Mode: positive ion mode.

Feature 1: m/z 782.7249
184.0726; 100
495.4456; 10
509.4548; 42 = C32H61O4+
523.4702; 37 = C33H63O4+
537.4869; 32 = C34H65O4+
551.4986; 12
599.4923; 4
723.5012; 4
780.1042; 4
782.7219; 96 = C48H96NO6+ (precursor)
[M+NH4]+ of TG 45:0, C48H92O6 (rule-based lipid annotation). RT = 606 s

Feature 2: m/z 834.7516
184.0732; 13 = C9H12O4+•
313.2970; 3
533.4633; 2
535.4760; 10
537.4880; 12 = C34H65O4+
549.4841; 7
549.5059; 3
561.4857; 13 = C36H65O4+
563.5020; 18 = C36H67O4+
575.4948; 6
575.5120; 3
577.5098; 14 = C36H67NO4+•
715.4523; 5
834.7557; 100 = C52H100NO6+ (precursor)
Precursor ion composition C52H100NO6+; no structure assigned. RT = 618 s

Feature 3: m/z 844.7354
337.2710; 1
545.4520; 4
547.4713; 25 = C35H63O4+
549.4880; 6 = C35H65O4+
571.4723; 7 = C37H63O4+
573.4831; 11
575.4957; 4
577.5274; 1
599.5010; 14 = C39H67O4+
601.5146; 2
784.4532; 1
809.6871; 2
827.7130; 9 = C53H95O6+ (loss of NH3)
844.7341; 100 = C53H98NO6+ (precursor)
[M+NH4]+ of TG 50:4, C53H94O6 (rule-based lipid annotation). RT = 598 s

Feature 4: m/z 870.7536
313.2753; 1 = C19H37O3+
549.4867; 1 = C35H65O4+
565.8065; 12
571.4780; 4
573.4900; 15 = C37H65O4+
575.5020; 15 = C37H67O4+
597.4881; 14 = C39H65O4+
599.4979; 5
601.5176; 3 = C39H69O4+
603.5302; 1
613.8878; 6
835.7102; 3
853.7253; 8 = C55H97O6+ (loss of NH3)
870.7546; 100 = C55H100NO6+ (precursor)
The ion is C55H100NO6+. Likely class: Glycerolipids. Confidence 0.98. RT = 603 s

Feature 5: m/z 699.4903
120.9642; 1
369.1211; 1
429.2314; 1
447.2450; 1
579.5320; 16 = C35H72NaO4+ (loss of C2HO4P)
601.4738; 1
601.5145; 26 = C37H70NaO4+ (loss of H3PO4)
664.6506; 1
699.4911; 100 = C37H73NaO8P+ (precursor)
Ion C37H73NaO8P+, likely [M+Na]+ of C37H73O8P; structure open. Likely class: Glycerophospholipids. Confidence 0.99. RT = 577 s

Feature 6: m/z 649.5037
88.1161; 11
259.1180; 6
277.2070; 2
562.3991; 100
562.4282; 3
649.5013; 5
No confident match or formula. RT = 585 s

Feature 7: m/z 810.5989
184.0735; 15 = C5H15NO4P+
270.1267; 1
399.1473; 1
400.1337; 1
457.2689; 1
507.3428; 1 = C26H52O7P+
625.5099; 1
754.3883; 1
793.4988; 4
808.0715; 1
810.5964; 100 = C46H85NO8P+ (precursor)
Fragments are those of a phosphatidylcholine. Mass fits PC 38:4, C46H84NO8P, as [M+H]+. RT = 535 s

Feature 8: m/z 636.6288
250.2533; 2
252.2670; 2
264.2691; 42 = C18H34N+
282.2782; 6 = C18H36NO+
588.6087; 4
600.6093; 8 = C41H78NO+ (loss of 2 H2O)
618.6181; 100 = C41H80NO2+ (loss of H2O)
636.6315; 26 = C41H82NO3+ (precursor)
Lipid: Cer 18:1;O2/23:0 (C41H81NO3, [M+H]+). RT = 521 s

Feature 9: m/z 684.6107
183.1767; 3
211.1986; 2
341.0275; 2
411.3427; 6
439.3775; 43 = C27H51O4+
467.4080; 80 = C29H55O4+
495.4431; 6 = C31H59O4+ (loss of C10H23NO2)
523.4761; 5
529.4591; 3
569.4029; 3
580.5352; 2
667.3964; 2
684.6119; 100 = C41H82NO6+ (precursor)
Lipid: TG 38:0 (C41H78O6, [M+NH4]+). RT = 543 s

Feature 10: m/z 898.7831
552.5042; 1
553.5111; 1
599.5027; 33 = C39H67O4+
601.5186; 51 = C39H69O4+
603.5361; 3 = C39H71O4+
863.7449; 1
881.7556; 18 = C57H101O6+ (loss of NH3)
898.7838; 100 = C57H104NO6+ (precursor)
Lipid: TG 54:5 (C57H100O6, [M+NH4]+). RT = 614 s

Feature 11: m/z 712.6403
81.0706; 1
109.1042; 1
183.1748; 1
197.0835; 2
239.2417; 2
411.3473; 13 = C25H47O4+
439.3781; 42 = C27H51O4+
467.4080; 30 = C29H55O4+
495.4386; 47 = C31H59O4+
523.4658; 11
551.5065; 12 = C35H67O4+ (loss of C8H19NO2)
579.5376; 5
695.4485; 2
712.6439; 100 = C43H86NO6+ (precursor)
Lipid: TG 40:0 (C43H82O6, [M+NH4]+). RT = 569 s

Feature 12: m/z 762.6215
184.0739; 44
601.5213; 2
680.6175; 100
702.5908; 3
Unknown. RT = 557 s

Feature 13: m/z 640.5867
265.2505; 3
339.2896; 26 = C21H39O3+
341.3025; 20
511.1941; 4
605.5458; 100
640.5812; 38 = C39H78NO5+ (precursor)
diacylglycerol; DG 18:0_18:1; C39H74O5; [M+NH4]+. RT = 508 s

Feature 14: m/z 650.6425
252.2703; 4
264.2689; 43 = C18H34N+
282.2806; 6 = C18H36NO+
368.3903; 3
602.6276; 2
614.6246; 11 = C42H80NO+ (loss of 2 H2O)
632.6328; 100 = C42H82NO2+ (loss of H2O)
650.6449; 34 = C42H84NO3+ (precursor)
ceramide; Cer 18:1;O2/24:0; C42H83NO3; [M+H]+. RT = 532 s

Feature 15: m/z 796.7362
133.0850; 3
177.1124; 2
233.1903; 2
277.2173; 4 = C18H29O2+
321.2415; 2
495.4414; 2
509.4525; 5
523.4708; 65 = C33H63O4+
537.4861; 23 = C34H65O4+
551.5012; 37 = C35H67O4+
565.5131; 2
579.5347; 1
779.5126; 22
796.7383; 100 = C49H98NO6+ (precursor)
Lipid: TG 46:0 (C49H94O6, [M+NH4]+). RT = 616 s

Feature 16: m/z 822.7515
521.4555; 2
523.4719; 25 = C33H63O4+
549.4860; 57 = C35H65O4+
551.5049; 24 = C35H67O4+
563.5015; 2
577.5137; 21
579.5479; 1
805.7411; 2
822.7557; 100 = C51H100NO6+ (precursor)
Level 3: TG 48:1 | C51H96O6 | [M+NH4]+. RT = 620 s

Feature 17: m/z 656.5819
57.0760; 1
309.0391; 6
337.0761; 2
367.1464; 2
369.2963; 1
383.3172; 14 = C23H43O4+
411.3461; 11 = C25H47O4+
439.3778; 59 = C27H51O4+
467.4096; 14 = C29H55O4+ (loss of C10H23NO2)
495.4388; 18 = C31H59O4+ (loss of C8H19NO2)
549.2903; 2
591.3752; 4
621.4033; 2
656.5807; 100 = C39H78NO6+ (precursor)
Level 3: TG 36:0 | C39H74O6 | [M+NH4]+. RT = 522 s

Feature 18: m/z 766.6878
465.3879; 3
467.4077; 16 = C29H55O4+
493.4218; 18
495.4406; 16 = C31H59O4+
521.4547; 22 = C33H61O4+
523.4721; 5 = C33H63O4+
549.4882; 13 = C35H65O4+
577.5167; 11 = C37H69O4+ (loss of C10H23NO2)
580.5380; 3
581.5439; 12
625.5208; 5
651.5360; 21
749.5057; 8
766.6918; 100 = C47H92NO6+ (precursor)
triacylglycerol; TG 44:1; C47H88O6; [M+NH4]+. RT = 588 s

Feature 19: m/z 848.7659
547.4771; 2
549.4886; 38 = C35H65O4+
551.5031; 27 = C35H67O4+
575.5036; 66 = C37H67O4+
577.5191; 23 = C37H69O4+
603.5353; 9 = C39H71O4+
831.7450; 2
848.7692; 100 = C53H102NO6+ (precursor)
triacylglycerol; TG 50:2; C53H98O6; [M+NH4]+. RT = 621 s

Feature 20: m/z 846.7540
263.2372; 1
313.2729; 1
547.4702; 13 = C35H63O4+
549.4839; 28
551.5039; 4 = C35H67O4+
573.4861; 29 = C37H65O4+
575.5021; 23 = C37H67O4+
577.5194; 3 = C37H69O4+
601.5179; 8 = C39H69O4+
603.5333; 1 = C39H71O4+
811.7133; 1
829.7263; 5 = C53H97O6+ (loss of NH3)
846.7520; 100 = C53H100NO6+ (precursor)
triacylglycerol; TG 50:3; C53H96O6; [M+NH4]+. RT = 611 s

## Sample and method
Source: Rattus norvegicus
Material: isolated skeletal muscle mitochondria (gastrocnemius)
Treatment: rest (no exercise)
Strain: low capacity runner (LCR)
Method: positive mode
Dataset: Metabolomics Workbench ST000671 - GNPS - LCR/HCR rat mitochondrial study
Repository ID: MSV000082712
